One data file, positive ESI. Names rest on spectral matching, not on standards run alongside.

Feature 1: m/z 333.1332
M [5–20 %] | 307.1293 150.0633
S [20–50 %] | 187.0759 [C12H11O2+] 279.1015 [C18H15O3+ (3 H2O lost)] 205.0863 [C12H13O3+] 173.1289 145.0650 [C10H9O+]
VS [> 50 %] | 149.0599 [C9H9O2+] 297.1121 [C18H17O4+ (2 H2O lost)] 123.0443 [C7H7O2+]
The ion is C18H21O6+. Estimated probability 1.00. RT = 2.6 min

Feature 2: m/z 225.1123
M [5–20 %] | 121.1014 [C9H13+] 91.0542 [C7H7+] 90.9767 120.0891
S [20–50 %] | 179.1069 [C11H15O2+ (CH2O2 lost)] 161.0961 [C11H13O+ (CH2O2 + H2O lost)] 165.0912 [C10H13O2+ (C2H4O2 lost)] 137.0965 [C9H13O+ (C3H4O3 lost)] 133.1015 [C10H13+ (C2H4O4 lost)]
VS [> 50 %] | 119.0858 [C9H11+]
The ion is C12H17O4+. Estimated probability 1.00. RT = 2.7 min

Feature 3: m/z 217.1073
M [5–20 %] | 101.0598 [C5H9O2+] 129.0549 [C6H9O3+ (C4H8O2 lost)] 83.0492 [C5H7O+] 89.0597 [C4H9O2+] 199.0969 [C10H15O4+ (H2O lost)] 174.0842
VS [> 50 %] | 155.0704 [C8H11O3+ (C2H6O2 lost)] 173.0811 [C8H13O4+ (C2H4O lost)] 217.1071 [C10H17O5+ precursor] 111.0442 [C6H7O2+]
The ion is C10H17O5+. Estimated probability 0.99. RT = 2.7 min

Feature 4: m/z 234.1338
M [5–20 %] | 111.0442 [C6H7O2+] 218.1104 217.0500 91.8882 199.0968 [C10H15O4+ (H2O + NH3 lost)] 175.0755
S [20–50 %] | 173.0811 [C8H13O4+ (C2H7NO lost)] 155.0703 [C8H11O3+ (C2H9NO2 lost)] 117.0700 [C9H9+]
VS [> 50 %] | 217.1072 [C10H17O5+ (NH3 lost)]
The ion is C10H20NO5+. Estimated probability 1.00. RT = 2.7 min

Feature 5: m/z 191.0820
W [≤ 5 %] | 128.0195 145.0763 [C9H9N2+ (CH2O2 lost)] 118.0652 [C8H8N+ (C2H3NO2 lost)] 174.0747 110.0088 148.0760 [C9H10NO+ (HNCO lost)] 167.9772 133.0651 [C9H9O+ (CH2N2O lost)]
M [5–20 %] | 173.0713 [C10H9N2O+ (H2O lost)]
VS [> 50 %] | 191.0819 [C10H11N2O2+ precursor]
The ion is C10H11N2O2+. Possibly formed in the source. Estimated probability 0.97. RT = 2.7 min

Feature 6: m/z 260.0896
M [5–20 %] | 119.0856 [C9H11+] 207.1019 [C12H15O3+ (NNaO lost)] 121.1013 [C9H13+] 161.0961 [C11H13O+ (CH2NNaO3 lost)] 70.0654 [C4H8N+] 136.0760 [C8H10NO+]
S [20–50 %] | 179.1070 [C11H15O2+ (CNNaO2 lost)] 165.0911 [C10H13O2+ (C2H2NNaO2 lost)] 225.1123
VS [> 50 %] | 260.0895 [C12H15NNaO4+ precursor]
C12H15NNaO4+; most likely C12H15NO4 as [M+Na]+. No structure assigned. Another ion of the same compound would help confirm this. Estimated probability 0.91. RT = 2.8 min

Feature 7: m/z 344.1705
M [5–20 %] | 116.0709 [C5H10NO2+] 253.1268
S [20–50 %] | 266.1388 [C14H20NO4+ (C2H6O3 lost)] 86.0965 [C5H12N+] 254.1387 [C13H20NO4+ (C3H6O3 lost)]
VS [> 50 %] | 270.1337 [C13H20NO5+ (C3H6O2 lost)] 284.1495 [C14H22NO5+ (C2H4O2 lost)] 252.1231 [C13H18NO4+ (C3H8O3 lost)] 312.1443 [C15H22NO6+ (CH4O lost)] 130.1231 [C7H16NO+]
The ion is C16H26NO7+. Estimated probability 1.00. RT = 2.8 min

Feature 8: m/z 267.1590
M [5–20 %] | 250.1438 158.1049 100.0758 203.1435 [C14H19O+ (CH2O2 + H2O lost)]
S [20–50 %] | 175.1121 [C12H15O+ (C3H8O3 lost)] 185.1331 [C14H17+ (CH6O4 lost)] 119.0857 [C9H11+] 267.1568 [C15H23O4+ precursor] 250.0533
VS [> 50 %] | 157.1013 [C12H13+]
C15H23O4+; most likely C15H22O4 as [M+H]+. No structure assigned. Estimated probability 0.91. RT = 2.8 min

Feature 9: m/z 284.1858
M [5–20 %] | 231.1380 [C15H19O2+ (2 H2O + NH3 lost)] 158.1045 249.1485 [C15H21O3+ (H2O + NH3 lost)] 119.0858 [C9H11+] 267.1593 [C15H23O4+ (NH3 lost)] 203.1433 [C14H19O+ (CH7NO3 lost)] 164.0706
S [20–50 %] | 175.1120 [C12H15O+] 185.1330 [C14H17+ (CH9NO4 lost)]
VS [> 50 %] | 157.1013 [C12H13+]
The ion is C15H26NO4+. Estimated probability 1.00. RT = 2.8 min

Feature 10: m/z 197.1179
M [5–20 %] | 180.1103 93.0699 [C7H9+] 136.1205 152.1072
S [20–50 %] | 107.0857 [C8H11+ (C3H6O3 lost)] 161.0962 [C11H13O+ (2 H2O lost)] 133.1015 [C10H13+ (CH2O2 + H2O lost)]
VS [> 50 %] | 197.1178 [C11H17O3+ precursor] 179.1069 [C11H15O2+ (H2O lost)] 135.1171 [C10H15+ (CH2O3 lost)]
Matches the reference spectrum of Loliolide. Formula C11H16O3, ion [M+H]+, structure CC1(C)CC(O)CC2(C)OC(=O)C=C12. RT = 2.8 min

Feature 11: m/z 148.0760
W [≤ 5 %] | 130.0655 [C9H8N+ (H2O lost)] 120.0811 [C8H10N+ (CO lost)] 107.0686
M [5–20 %] | 106.0653 [C7H8N+ (C2H2O lost)]
VS [> 50 %] | 148.0759 [C9H10NO+ precursor]
C9H10NO+; most likely C9H9NO as [M+H]+. No structure assigned. Estimated probability 1.00. RT = 2.9 min.
Candidates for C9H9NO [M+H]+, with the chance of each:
  O=C1CCc2ccccc2N1, p=0.49
  something else, p=0.51

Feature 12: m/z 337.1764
M [5–20 %] | 231.1494 [C14H19N2O+] 291.1705 [C16H23N2O3+ (CH2O2 lost)] 182.0817 [C9H12NO3+] 164.0708 [C9H10NO2+]
S [20–50 %] | 148.0759 [C9H10NO+] 194.0816 [C10H12NO3+] 273.1600 [C16H21N2O2+ (CH2O2 + H2O lost)] 136.0760 [C8H10NO+] 126.0916 [C7H12NO+]
VS [> 50 %] | 166.0864 [C9H12NO2+]
C17H25N2O5+; most likely C17H24N2O5 as [M+H]+. No structure assigned. Estimated probability 0.84. RT = 3.0 min
